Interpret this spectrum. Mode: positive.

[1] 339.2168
**+++ over 20%** 81.0702 [C6H9+] 95.0857 [C7H11+] 107.0858 [C8H11+] 109.1016 [C8H13+] 111.0808 [C7H11O+] 123.0445 [C7H7O2+] 149.0601 [C9H9O2+] 163.0756 [C10H11O2+] 303.1960 [C19H27O3+ (loss of 2 H2O)] 322.2378
ID: Likely formula C19H30O5 ([M+H]+, ion C19H31O5+). Retention 4.2 min.

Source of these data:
Organism: Mus musculus
Instrument: Q-Exactive
Preparation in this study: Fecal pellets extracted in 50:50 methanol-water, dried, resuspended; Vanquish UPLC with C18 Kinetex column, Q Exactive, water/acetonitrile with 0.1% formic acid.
Material: feces
Dataset: assorted dataset
Repository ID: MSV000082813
